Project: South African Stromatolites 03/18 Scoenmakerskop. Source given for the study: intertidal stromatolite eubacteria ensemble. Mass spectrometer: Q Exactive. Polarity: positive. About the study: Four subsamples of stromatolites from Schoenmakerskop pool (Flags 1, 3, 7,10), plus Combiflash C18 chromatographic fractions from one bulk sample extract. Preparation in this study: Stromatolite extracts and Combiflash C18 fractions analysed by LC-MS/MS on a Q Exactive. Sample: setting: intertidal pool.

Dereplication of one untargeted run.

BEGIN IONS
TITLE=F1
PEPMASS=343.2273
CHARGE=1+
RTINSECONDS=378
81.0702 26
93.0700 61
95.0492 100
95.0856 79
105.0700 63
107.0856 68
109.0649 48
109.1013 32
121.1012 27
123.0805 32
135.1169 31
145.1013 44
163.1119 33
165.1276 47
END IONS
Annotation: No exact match. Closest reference: 5-[2-(furan-3-yl)ethyl]-8-hydroxy-5,6,8a-trimethyl-3,4,4a,6,7,8-hexahydronaphthalene-1-carboxylic acid, CC1CC(O)C2(C)C(C(=O)O)=CCCC2C1(C)CCc1ccoc1 ([M+H-H2O]+ 315.1955), shifted by +28.0313 (+C2H4). That gives C22H31O3+. Treat the relationship as a lead only.
Peak assignments: m/z 81.0702 C6H9+ | m/z 93.0700 C7H9+ | m/z 95.0492 C6H7O+ | m/z 95.0856 C7H11+ | m/z 105.0700 C8H9+ | m/z 107.0856 C8H11+ | m/z 109.0649 C7H9O+ | m/z 109.1013 C8H13+ | m/z 121.1012 C9H13+ | m/z 123.0805 C8H11O+ | m/z 135.1169 C10H15+ | m/z 145.1013 C11H13+ (loss of C11H18O3) | m/z 163.1119 C11H15O+ (loss of C11H16O2)

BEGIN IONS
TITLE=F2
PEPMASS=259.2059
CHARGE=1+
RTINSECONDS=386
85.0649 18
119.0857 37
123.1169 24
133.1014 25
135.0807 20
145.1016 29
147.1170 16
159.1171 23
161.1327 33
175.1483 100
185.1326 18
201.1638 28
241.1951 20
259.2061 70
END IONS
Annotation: Ion formula C18H27O+; adduct and structure open. (p = 1.00).
Peak assignments: m/z 85.0649 C5H9O+ (loss of C13H18) | m/z 119.0857 C9H11+ (loss of C9H16O) | m/z 123.1169 C9H15+ (loss of C9H12O) | m/z 133.1014 C10H13+ (loss of C8H14O) | m/z 135.0807 C9H11O+ (loss of C9H16) | m/z 145.1016 C11H13+ (loss of C7H14O) | m/z 147.1170 C11H15+ (loss of C7H12O) | m/z 159.1171 C12H15+ (loss of C6H12O) | m/z 161.1327 C12H17+ (loss of C6H10O) | m/z 175.1483 C13H19+ (loss of C5H8O) | m/z 185.1326 C14H17+ (loss of C4H10O) | m/z 201.1638 C15H21+ (loss of C3H6O) | m/z 241.1951 C18H25+ (loss of H2O) | m/z 259.2061 precursor

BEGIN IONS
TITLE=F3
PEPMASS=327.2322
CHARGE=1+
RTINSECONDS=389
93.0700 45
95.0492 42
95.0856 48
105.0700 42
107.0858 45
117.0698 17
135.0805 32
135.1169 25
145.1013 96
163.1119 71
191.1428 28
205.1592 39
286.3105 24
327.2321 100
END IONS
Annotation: Ion formula C22H31O2+; adduct and structure open. (p = 1.00).
Peak assignments: m/z 93.0700 C7H9+ | m/z 95.0492 C6H7O+ | m/z 95.0856 C7H11+ | m/z 105.0700 C8H9+ | m/z 107.0858 C8H11+ | m/z 117.0698 C9H9+ | m/z 135.0805 C9H11O+ (loss of C13H20O) | m/z 135.1169 C10H15+ (loss of C12H16O2) | m/z 145.1013 C11H13+ (loss of C11H18O2) | m/z 163.1119 C11H15O+ (loss of C11H16O) | m/z 191.1428 C13H19O+ (loss of C9H12O) | m/z 205.1592 C14H21O+ (loss of C8H10O) | m/z 327.2321 precursor

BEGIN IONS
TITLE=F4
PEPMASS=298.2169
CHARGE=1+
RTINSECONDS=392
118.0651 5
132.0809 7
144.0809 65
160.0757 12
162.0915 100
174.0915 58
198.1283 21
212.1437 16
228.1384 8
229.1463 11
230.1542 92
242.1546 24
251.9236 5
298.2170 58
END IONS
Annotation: Ion C20H28NO+, likely [M+H]+ of C20H27NO; structure open. (p = 0.86).
Peak assignments: m/z 118.0651 C8H8N+ (loss of C12H20O) | m/z 132.0809 C9H10N+ (loss of C11H18O) | m/z 144.0809 C10H10N+ (loss of C10H18O) | m/z 160.0757 C10H10NO+ (loss of C10H18) | m/z 162.0915 C10H12NO+ (loss of C10H16) | m/z 174.0915 C11H12NO+ (loss of C9H16) | m/z 198.1283 C14H16N+ (loss of C6H12O) | m/z 212.1437 C15H18N+ (loss of C5H10O) | m/z 228.1384 C15H18NO+ (loss of C5H10) | m/z 229.1463 C15H19NO+• | m/z 230.1542 C15H20NO+ (loss of C5H8) | m/z 242.1546 C16H20NO+ (loss of C4H8) | m/z 298.2170 precursor

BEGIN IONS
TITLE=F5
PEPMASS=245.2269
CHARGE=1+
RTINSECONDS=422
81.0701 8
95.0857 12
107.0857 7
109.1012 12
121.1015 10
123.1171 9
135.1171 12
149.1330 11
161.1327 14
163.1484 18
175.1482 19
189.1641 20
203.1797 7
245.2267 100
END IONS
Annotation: Ion formula C18H29+; adduct and structure open. (p = 1.00).
Peak assignments: m/z 81.0701 C6H9+ (loss of C12H20) | m/z 95.0857 C7H11+ (loss of C11H18) | m/z 107.0857 C8H11+ (loss of C10H18) | m/z 109.1012 C8H13+ (loss of C10H16) | m/z 121.1015 C9H13+ (loss of C9H16) | m/z 123.1171 C9H15+ (loss of C9H14) | m/z 135.1171 C10H15+ (loss of C8H14) | m/z 149.1330 C11H17+ (loss of C7H12) | m/z 161.1327 C12H17+ (loss of C6H12) | m/z 163.1484 C12H19+ (loss of C6H10) | m/z 175.1482 C13H19+ (loss of C5H10) | m/z 189.1641 C14H21+ (loss of C4H8) | m/z 203.1797 C15H23+ (loss of C3H6) | m/z 245.2267 precursor

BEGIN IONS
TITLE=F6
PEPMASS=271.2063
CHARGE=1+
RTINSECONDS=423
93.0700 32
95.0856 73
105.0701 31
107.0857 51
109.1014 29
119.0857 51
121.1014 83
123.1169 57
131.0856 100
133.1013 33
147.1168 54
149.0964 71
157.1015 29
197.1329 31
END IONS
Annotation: Ion formula C19H27O+; adduct and structure open. (p = 1.00).
Peak assignments: m/z 93.0700 C7H9+ (loss of C12H18O) | m/z 95.0856 C7H11+ (loss of C12H16O) | m/z 105.0701 C8H9+ (loss of C11H18O) | m/z 107.0857 C8H11+ (loss of C11H16O) | m/z 109.1014 C8H13+ (loss of C11H14O) | m/z 119.0857 C9H11+ (loss of C10H16O) | m/z 121.1014 C9H13+ (loss of C10H14O) | m/z 123.1169 C9H15+ (loss of C10H12O) | m/z 131.0856 C10H11+ (loss of C9H16O) | m/z 133.1013 C10H13+ (loss of C9H14O) | m/z 147.1168 C11H15+ (loss of C8H12O) | m/z 149.0964 C10H13O+ (loss of C9H14) | m/z 157.1015 C12H13+ (loss of C7H14O) | m/z 197.1329 C15H17+ (loss of C4H10O)

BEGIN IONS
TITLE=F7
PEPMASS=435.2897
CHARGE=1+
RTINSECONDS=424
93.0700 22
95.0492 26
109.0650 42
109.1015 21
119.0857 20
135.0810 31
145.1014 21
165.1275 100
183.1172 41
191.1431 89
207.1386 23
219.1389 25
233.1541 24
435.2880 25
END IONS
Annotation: Best ion formula, uncertain: C29H39O3+. (p = 0.80).
Peak assignments: m/z 93.0700 C7H9+ | m/z 95.0492 C6H7O+ | m/z 109.0650 C7H9O+ | m/z 109.1015 C8H13+ | m/z 119.0857 C9H11+ | m/z 135.0810 C9H11O+ | m/z 145.1014 C11H13+ | m/z 165.1275 C11H17O+ | m/z 183.1172 C14H15+ | m/z 191.1431 C13H19O+ | m/z 207.1386 C13H19O2+ | m/z 219.1389 C14H19O2+ | m/z 233.1541 C15H21O2+ | m/z 435.2880 precursor

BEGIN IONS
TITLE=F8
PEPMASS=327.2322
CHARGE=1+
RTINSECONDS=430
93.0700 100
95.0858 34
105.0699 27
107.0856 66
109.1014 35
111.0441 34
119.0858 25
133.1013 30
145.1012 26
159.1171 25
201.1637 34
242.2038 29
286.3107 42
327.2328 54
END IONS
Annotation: Ion formula C22H31O2+; adduct and structure open. (p = 1.00).
Ranked candidates for C22H30O2 [M+H]+: CC(=CC=CC(C)=CC(=O)O)C=C1CCCC(C2CC2)=C1C(C)C (0.17) | none of these (0.83)
Peak assignments: m/z 93.0700 C7H9+ | m/z 95.0858 C7H11+ | m/z 105.0699 C8H9+ | m/z 107.0856 C8H11+ | m/z 109.1014 C8H13+ | m/z 111.0441 C6H7O2+ | m/z 119.0858 C9H11+ | m/z 133.1013 C10H13+ (loss of C12H18O2) | m/z 145.1012 C11H13+ (loss of C11H18O2) | m/z 159.1171 C12H15+ (loss of C10H16O2) | m/z 201.1637 C15H21+ (loss of C7H10O2) | m/z 242.2038 C18H26+• | m/z 327.2328 precursor

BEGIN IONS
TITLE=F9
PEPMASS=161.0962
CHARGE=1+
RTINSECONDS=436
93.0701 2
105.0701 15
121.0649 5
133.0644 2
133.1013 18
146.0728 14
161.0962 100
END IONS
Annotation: Ion formula C11H13O+; adduct and structure open. (p = 1.00).
Peak assignments: m/z 93.0701 C7H9+ (loss of C4H4O) | m/z 105.0701 C8H9+ (loss of C3H4O) | m/z 121.0649 C8H9O+ (loss of C3H4) | m/z 133.0644 C9H9O+ (loss of C2H4) | m/z 133.1013 C10H13+ (loss of CO) | m/z 146.0728 C10H10O+• | m/z 161.0962 precursor

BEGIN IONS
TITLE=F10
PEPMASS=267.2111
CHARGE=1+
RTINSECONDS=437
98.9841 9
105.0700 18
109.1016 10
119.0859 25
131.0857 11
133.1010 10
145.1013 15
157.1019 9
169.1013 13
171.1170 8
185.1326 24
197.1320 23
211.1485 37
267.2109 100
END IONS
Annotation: Ion formula C20H27+; adduct and structure open. (p = 1.00).
Peak assignments: m/z 105.0700 C8H9+ (loss of C12H18) | m/z 109.1016 C8H13+ (loss of C12H14) | m/z 119.0859 C9H11+ (loss of C11H16) | m/z 131.0857 C10H11+ (loss of C10H16) | m/z 133.1010 C10H13+ (loss of C10H14) | m/z 145.1013 C11H13+ (loss of C9H14) | m/z 157.1019 C12H13+ (loss of C8H14) | m/z 169.1013 C13H13+ (loss of C7H14) | m/z 171.1170 C13H15+ (loss of C7H12) | m/z 185.1326 C14H17+ (loss of C6H10) | m/z 197.1320 C15H17+ (loss of C5H10) | m/z 211.1485 C16H19+ (loss of C4H8) | m/z 267.2109 precursor

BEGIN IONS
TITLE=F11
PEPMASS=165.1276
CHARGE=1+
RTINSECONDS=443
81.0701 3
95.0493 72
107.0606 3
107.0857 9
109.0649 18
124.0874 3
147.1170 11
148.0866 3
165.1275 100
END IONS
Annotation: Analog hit: Cashmeran | CC1C(C)(C)C2=C(C(=O)CCC2)C1(C)C | [M+H]+ | delta -42.0470 | -C3H6. Ion C11H17O+, neutral C11H16O. The link is tentative.
Peak assignments: m/z 81.0701 C6H9+ (loss of C5H8O) | m/z 95.0493 C6H7O+ (loss of C5H10) | m/z 107.0857 C8H11+ (loss of C3H6O) | m/z 109.0649 C7H9O+ (loss of C4H8) | m/z 147.1170 C11H15+ (loss of H2O) | m/z 165.1275 precursor

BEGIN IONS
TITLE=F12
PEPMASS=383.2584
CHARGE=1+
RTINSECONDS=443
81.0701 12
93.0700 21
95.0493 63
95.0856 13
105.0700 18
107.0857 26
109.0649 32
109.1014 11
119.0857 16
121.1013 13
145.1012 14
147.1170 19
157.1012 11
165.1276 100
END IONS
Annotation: Ion formula C25H35O3+; adduct and structure open. (p = 0.91).
Peak assignments: m/z 81.0701 C6H9+ | m/z 93.0700 C7H9+ | m/z 95.0493 C6H7O+ | m/z 95.0856 C7H11+ | m/z 105.0700 C8H9+ | m/z 107.0857 C8H11+ | m/z 109.0649 C7H9O+ | m/z 109.1014 C8H13+ | m/z 119.0857 C9H11+ | m/z 121.1013 C9H13+ | m/z 145.1012 C11H13+ | m/z 147.1170 C11H15+ | m/z 157.1012 C12H13+ | m/z 165.1276 C11H17O+

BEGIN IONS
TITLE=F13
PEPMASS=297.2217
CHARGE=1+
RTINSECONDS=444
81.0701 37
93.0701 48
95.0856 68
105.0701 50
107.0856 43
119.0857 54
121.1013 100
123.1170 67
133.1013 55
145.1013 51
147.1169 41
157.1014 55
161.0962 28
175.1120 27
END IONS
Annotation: Ion formula C21H29O+; adduct and structure open. (p = 0.99).
Peak assignments: m/z 81.0701 C6H9+ | m/z 93.0701 C7H9+ | m/z 95.0856 C7H11+ | m/z 105.0701 C8H9+ (loss of C13H20O) | m/z 107.0856 C8H11+ (loss of C13H18O) | m/z 119.0857 C9H11+ (loss of C12H18O) | m/z 121.1013 C9H13+ (loss of C12H16O) | m/z 123.1170 C9H15+ (loss of C12H14O) | m/z 133.1013 C10H13+ (loss of C11H16O) | m/z 145.1013 C11H13+ (loss of C10H16O) | m/z 147.1169 C11H15+ (loss of C10H14O) | m/z 157.1014 C12H13+ (loss of C9H16O) | m/z 161.0962 C11H13O+ (loss of C10H16) | m/z 175.1120 C12H15O+ (loss of C9H14)

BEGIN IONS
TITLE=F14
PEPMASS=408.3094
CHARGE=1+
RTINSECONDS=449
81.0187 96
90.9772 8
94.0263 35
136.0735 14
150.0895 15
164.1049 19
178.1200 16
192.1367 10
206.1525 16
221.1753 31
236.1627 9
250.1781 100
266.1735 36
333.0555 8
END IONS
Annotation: No annotation.

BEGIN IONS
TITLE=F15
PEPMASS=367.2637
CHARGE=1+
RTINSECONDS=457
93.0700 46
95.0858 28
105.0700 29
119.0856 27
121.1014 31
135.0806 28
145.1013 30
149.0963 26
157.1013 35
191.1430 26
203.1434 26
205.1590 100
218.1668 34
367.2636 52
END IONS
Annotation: Ion formula C25H35O2+; adduct and structure open. (p = 1.00).
Ranked candidates: CC(C=O)=CC=CC=C(C)C=CC=C(C)C=CC1(O)C(C)(C)CCCC1(C)O as [M+H-H2O]+ (0.20) | CC(C=O)=CC=CC=C(C)C=CC=C(C)C1C=C2C(C)(C)CCCC2(C)O1 as [M+H]+ (0.08) | 3-hydroxy-12'-apo-beta-carotenal, CC(C=O)=CC=CC=C(C)C=CC=C(C)C=CC1=C(C)CC(O)CC1(C)C as [M+H]+ (0.03) | none of these (0.69)
Peak assignments: m/z 93.0700 C7H9+ | m/z 95.0858 C7H11+ | m/z 105.0700 C8H9+ | m/z 119.0856 C9H11+ | m/z 121.1014 C9H13+ | m/z 135.0806 C9H11O+ | m/z 145.1013 C11H13+ | m/z 149.0963 C10H13O+ | m/z 157.1013 C12H13+ | m/z 191.1430 C13H19O+ (loss of C12H16O) | m/z 203.1434 C14H19O+ (loss of C11H16O) | m/z 205.1590 C14H21O+ (loss of C11H14O) | m/z 218.1668 C15H22O+• | m/z 367.2636 precursor

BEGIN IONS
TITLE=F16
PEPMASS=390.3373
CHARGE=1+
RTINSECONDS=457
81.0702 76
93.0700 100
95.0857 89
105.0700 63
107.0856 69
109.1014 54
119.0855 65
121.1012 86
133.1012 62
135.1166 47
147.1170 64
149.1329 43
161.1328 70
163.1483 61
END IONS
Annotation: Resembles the [M+H]+ spectrum of rosiptor (C=C1CCC2C(CN)C(C3(C)CCC(O)CC3CO)CCC12C, m/z 322.2741); the precursor differs by +C5H8. That gives C25H43NO2 ([M+H]+). The scaffold is a hypothesis.
Peak assignments: m/z 81.0702 C6H9+ | m/z 93.0700 C7H9+ | m/z 95.0857 C7H11+ | m/z 105.0700 C8H9+ | m/z 107.0856 C8H11+ | m/z 109.1014 C8H13+ | m/z 119.0855 C9H11+ | m/z 121.1012 C9H13+ | m/z 133.1012 C10H13+ | m/z 135.1166 C10H15+ | m/z 147.1170 C11H15+ | m/z 149.1329 C11H17+ | m/z 161.1328 C12H17+ | m/z 163.1483 C12H19+

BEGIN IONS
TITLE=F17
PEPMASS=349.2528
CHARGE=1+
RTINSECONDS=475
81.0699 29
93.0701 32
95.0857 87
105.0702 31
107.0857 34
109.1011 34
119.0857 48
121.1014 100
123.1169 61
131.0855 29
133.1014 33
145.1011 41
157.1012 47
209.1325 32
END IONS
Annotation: Ion formula C25H33O+; adduct and structure open. (p = 0.91).
Ranked candidates: CC(C=O)=CC=CC=C(C)C=CC=C(C)C=CC1C(C)=CC(O)CC1(C)C as [M+H-H2O]+ (0.09) | CC(C=O)=CC=CC=C(C)C=CC=C(C)C=CC1C(C)=CC=CC1(C)C as [M+H]+ (in silico) (0.04) | CC(C)=CC=CC(C)=CC=CC(C)=CC=CC=C(C)C=CC=C(C)C=O as [M+H]+ (in silico) (0.03) | none of these (0.84)
Peak assignments: m/z 81.0699 C6H9+ | m/z 93.0701 C7H9+ | m/z 95.0857 C7H11+ | m/z 105.0702 C8H9+ | m/z 107.0857 C8H11+ | m/z 109.1011 C8H13+ | m/z 119.0857 C9H11+ | m/z 121.1014 C9H13+ | m/z 123.1169 C9H15+ | m/z 131.0855 C10H11+ | m/z 133.1014 C10H13+ | m/z 145.1011 C11H13+ | m/z 157.1012 C12H13+ (loss of C13H20O) | m/z 209.1325 C16H17+ (loss of C9H16O)

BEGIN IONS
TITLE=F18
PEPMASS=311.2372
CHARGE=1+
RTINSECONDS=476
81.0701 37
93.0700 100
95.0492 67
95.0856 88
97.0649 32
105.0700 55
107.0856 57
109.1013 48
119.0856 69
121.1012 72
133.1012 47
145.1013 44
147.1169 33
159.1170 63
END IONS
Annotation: Ion formula C22H31O+; adduct and structure open. (p = 0.99).
Peak assignments: m/z 81.0701 C6H9+ | m/z 93.0700 C7H9+ | m/z 95.0492 C6H7O+ | m/z 95.0856 C7H11+ | m/z 97.0649 C6H9O+ | m/z 105.0700 C8H9+ | m/z 107.0856 C8H11+ | m/z 109.1013 C8H13+ | m/z 119.0856 C9H11+ (loss of C13H20O) | m/z 121.1012 C9H13+ (loss of C13H18O) | m/z 133.1012 C10H13+ (loss of C12H18O) | m/z 145.1013 C11H13+ (loss of C11H18O) | m/z 147.1169 C11H15+ (loss of C11H16O) | m/z 159.1170 C12H15+ (loss of C10H16O)

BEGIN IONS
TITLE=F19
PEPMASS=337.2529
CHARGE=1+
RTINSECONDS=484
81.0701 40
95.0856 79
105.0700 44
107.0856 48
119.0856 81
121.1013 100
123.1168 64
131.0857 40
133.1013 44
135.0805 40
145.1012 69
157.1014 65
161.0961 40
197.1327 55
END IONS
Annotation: Best ion formula, uncertain: C24H33O+. (p = 0.77).
Peak assignments: m/z 81.0701 C6H9+ | m/z 95.0856 C7H11+ | m/z 105.0700 C8H9+ | m/z 107.0856 C8H11+ | m/z 119.0856 C9H11+ | m/z 121.1013 C9H13+ | m/z 123.1168 C9H15+ | m/z 131.0857 C10H11+ | m/z 133.1013 C10H13+ | m/z 135.0805 C9H11O+ | m/z 145.1012 C11H13+ (loss of C13H20O) | m/z 157.1014 C12H13+ (loss of C12H20O) | m/z 161.0961 C11H13O+ (loss of C13H20) | m/z 197.1327 C15H17+ (loss of C9H16O)

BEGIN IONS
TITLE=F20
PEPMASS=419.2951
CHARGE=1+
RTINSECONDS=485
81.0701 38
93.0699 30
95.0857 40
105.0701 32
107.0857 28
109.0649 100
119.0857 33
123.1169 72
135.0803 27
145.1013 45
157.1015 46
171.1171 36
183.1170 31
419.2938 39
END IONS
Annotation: Ion formula C29H39O2+; adduct and structure open. (p = 0.96).
Peak assignments: m/z 81.0701 C6H9+ | m/z 93.0699 C7H9+ | m/z 95.0857 C7H11+ | m/z 105.0701 C8H9+ | m/z 107.0857 C8H11+ | m/z 109.0649 C7H9O+ | m/z 119.0857 C9H11+ | m/z 123.1169 C9H15+ | m/z 135.0803 C9H11O+ | m/z 145.1013 C11H13+ | m/z 157.1015 C12H13+ | m/z 171.1171 C13H15+ | m/z 183.1170 C14H15+ | m/z 419.2938 precursor

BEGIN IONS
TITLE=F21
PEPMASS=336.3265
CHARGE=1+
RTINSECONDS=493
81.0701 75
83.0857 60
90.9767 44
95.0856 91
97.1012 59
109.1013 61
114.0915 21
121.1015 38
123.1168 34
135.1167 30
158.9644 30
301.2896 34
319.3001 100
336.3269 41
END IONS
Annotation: Ion C22H42NO+, likely [M+H]+ of C22H41NO; structure open. (p = 0.94).
Peak assignments: m/z 81.0701 C6H9+ | m/z 83.0857 C6H11+ | m/z 95.0856 C7H11+ | m/z 97.1012 C7H13+ | m/z 109.1013 C8H13+ | m/z 114.0915 C6H12NO+ | m/z 121.1015 C9H13+ | m/z 123.1168 C9H15+ | m/z 135.1167 C10H15+ | m/z 301.2896 C22H37+ (loss of H2O + NH3) | m/z 319.3001 C22H39O+ (loss of NH3) | m/z 336.3269 precursor

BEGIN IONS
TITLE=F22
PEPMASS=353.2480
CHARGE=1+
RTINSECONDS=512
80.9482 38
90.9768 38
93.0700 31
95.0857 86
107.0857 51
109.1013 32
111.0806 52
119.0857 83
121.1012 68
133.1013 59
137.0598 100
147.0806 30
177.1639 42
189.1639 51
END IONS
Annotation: Ion formula C24H33O2+; adduct and structure open. (p = 0.98).
Peak assignments: m/z 93.0700 C7H9+ | m/z 95.0857 C7H11+ | m/z 107.0857 C8H11+ | m/z 109.1013 C8H13+ | m/z 111.0806 C7H11O+ | m/z 119.0857 C9H11+ | m/z 121.1012 C9H13+ | m/z 133.1013 C10H13+ | m/z 137.0598 C8H9O2+ | m/z 147.0806 C10H11O+ | m/z 177.1639 C13H21+ (loss of C11H12O2) | m/z 189.1639 C14H21+ (loss of C10H12O2)

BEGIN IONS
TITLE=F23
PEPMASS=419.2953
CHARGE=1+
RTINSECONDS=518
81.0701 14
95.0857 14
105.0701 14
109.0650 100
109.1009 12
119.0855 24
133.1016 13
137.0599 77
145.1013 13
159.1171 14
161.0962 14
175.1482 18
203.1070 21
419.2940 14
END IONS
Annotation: Ion formula C29H39O2+; adduct and structure open. (p = 0.96).
Peak assignments: m/z 81.0701 C6H9+ | m/z 95.0857 C7H11+ | m/z 105.0701 C8H9+ | m/z 109.0650 C7H9O+ | m/z 109.1009 C8H13+ | m/z 119.0855 C9H11+ | m/z 133.1016 C10H13+ | m/z 137.0599 C8H9O2+ | m/z 145.1013 C11H13+ | m/z 159.1171 C12H15+ | m/z 161.0962 C11H13O+ | m/z 175.1482 C13H19+ | m/z 203.1070 C13H15O2+ | m/z 419.2940 precursor

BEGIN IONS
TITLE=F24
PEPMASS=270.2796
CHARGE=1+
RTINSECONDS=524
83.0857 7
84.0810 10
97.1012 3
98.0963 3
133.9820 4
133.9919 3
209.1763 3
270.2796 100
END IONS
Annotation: Ion formula C17H36NO+; adduct and structure open. (p = 0.99).
Peak assignments: m/z 83.0857 C6H11+ (loss of C11H25NO) | m/z 84.0810 C5H10N+ (loss of C12H26O) | m/z 97.1012 C7H13+ (loss of C10H23NO) | m/z 98.0963 C6H12N+ (loss of C11H24O) | m/z 270.2796 precursor

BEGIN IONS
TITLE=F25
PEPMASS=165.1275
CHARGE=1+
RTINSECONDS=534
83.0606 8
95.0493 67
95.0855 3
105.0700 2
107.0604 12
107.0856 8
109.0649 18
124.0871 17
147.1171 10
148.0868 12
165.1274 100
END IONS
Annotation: Ion formula C11H17O+; adduct and structure open. (p = 1.00).
Peak assignments: m/z 95.0493 C6H7O+ (loss of C5H10) | m/z 107.0856 C8H11+ (loss of C3H6O) | m/z 109.0649 C7H9O+ (loss of C4H8) | m/z 147.1171 C11H15+ (loss of H2O) | m/z 165.1274 precursor

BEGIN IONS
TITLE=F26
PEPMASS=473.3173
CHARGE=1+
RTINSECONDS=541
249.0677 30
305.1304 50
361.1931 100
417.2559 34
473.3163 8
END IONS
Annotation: Ion C29H46O3P+, likely [M+H]+ of C29H45O3P; structure open. (p = 0.92).
Ranked candidates for C29H45O3P [M+H]+: CC(C)(C)c1ccc(OP(C)(=O)Oc2ccc(C(C)(C)C)cc2C(C)(C)C)c(C(C)(C)C)c1 (0.25) | bis(2,4-ditert-butylphenyl) methyl phosphite, COP(Oc1ccc(C(C)(C)C)cc1C(C)(C)C)Oc1ccc(C(C)(C)C)cc1C(C)(C)C (0.14) | Cc1cc(C(C)(C)C)c(OP(O)Oc2ccc(C(C)(C)C)cc2C(C)(C)C)c(C(C)(C)C)c1 (0.11) | none of these (0.50)
Peak assignments: m/z 249.0677 C13H14O3P+ | m/z 305.1304 C17H22O3P+ (loss of C12H24) | m/z 361.1931 C21H30O3P+ (loss of C8H16) | m/z 417.2559 C25H38O3P+ (loss of C4H8) | m/z 473.3163 precursor

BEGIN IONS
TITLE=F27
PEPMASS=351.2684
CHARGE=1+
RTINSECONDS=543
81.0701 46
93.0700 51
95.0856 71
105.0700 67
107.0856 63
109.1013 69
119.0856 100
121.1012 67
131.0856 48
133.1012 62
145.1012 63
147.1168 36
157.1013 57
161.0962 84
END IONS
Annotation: Ion formula C25H35O+; adduct and structure open. (p = 1.00).
Peak assignments: m/z 81.0701 C6H9+ | m/z 93.0700 C7H9+ | m/z 95.0856 C7H11+ | m/z 105.0700 C8H9+ | m/z 107.0856 C8H11+ | m/z 109.1013 C8H13+ | m/z 119.0856 C9H11+ | m/z 121.1012 C9H13+ | m/z 131.0856 C10H11+ | m/z 133.1012 C10H13+ | m/z 145.1012 C11H13+ | m/z 147.1168 C11H15+ | m/z 157.1013 C12H13+ (loss of C13H22O) | m/z 161.0962 C11H13O+ (loss of C14H22)

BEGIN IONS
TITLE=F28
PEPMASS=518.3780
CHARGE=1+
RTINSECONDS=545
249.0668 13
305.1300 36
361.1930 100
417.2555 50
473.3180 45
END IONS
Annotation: No annotation.

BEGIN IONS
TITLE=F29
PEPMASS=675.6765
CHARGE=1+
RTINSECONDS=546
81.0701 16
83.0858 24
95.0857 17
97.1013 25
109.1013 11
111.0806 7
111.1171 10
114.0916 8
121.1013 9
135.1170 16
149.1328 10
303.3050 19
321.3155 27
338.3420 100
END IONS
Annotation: Ion formula C44H87N2O2+; adduct and structure open. (p = 0.99).
Peak assignments: m/z 81.0701 C6H9+ | m/z 83.0858 C6H11+ | m/z 95.0857 C7H11+ | m/z 97.1013 C7H13+ | m/z 109.1013 C8H13+ | m/z 111.0806 C7H11O+ | m/z 111.1171 C8H15+ | m/z 114.0916 C6H12NO+ | m/z 121.1013 C9H13+ | m/z 135.1170 C10H15+ | m/z 149.1328 C11H17+ | m/z 303.3050 C22H39+ | m/z 321.3155 C22H41O+ | m/z 338.3420 C22H44NO+

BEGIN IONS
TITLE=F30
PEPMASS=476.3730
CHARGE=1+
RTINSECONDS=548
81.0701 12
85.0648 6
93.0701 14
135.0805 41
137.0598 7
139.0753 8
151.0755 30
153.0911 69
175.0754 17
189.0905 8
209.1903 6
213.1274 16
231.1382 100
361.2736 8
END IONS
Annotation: Best ion formula, uncertain: C29H50NO4+. (p = 0.51).
Peak assignments: m/z 81.0701 C6H9+ | m/z 85.0648 C5H9O+ | m/z 93.0701 C7H9+ | m/z 135.0805 C9H11O+ | m/z 137.0598 C8H9O2+ | m/z 139.0753 C8H11O2+ | m/z 151.0755 C9H11O2+ | m/z 153.0911 C9H13O2+ | m/z 175.0754 C11H11O2+ | m/z 189.0905 C12H13O2+ | m/z 209.1903 C14H25O+ | m/z 213.1274 C15H17O+ | m/z 231.1382 C15H19O2+ | m/z 361.2736 C23H37O3+ (loss of C6H13NO)
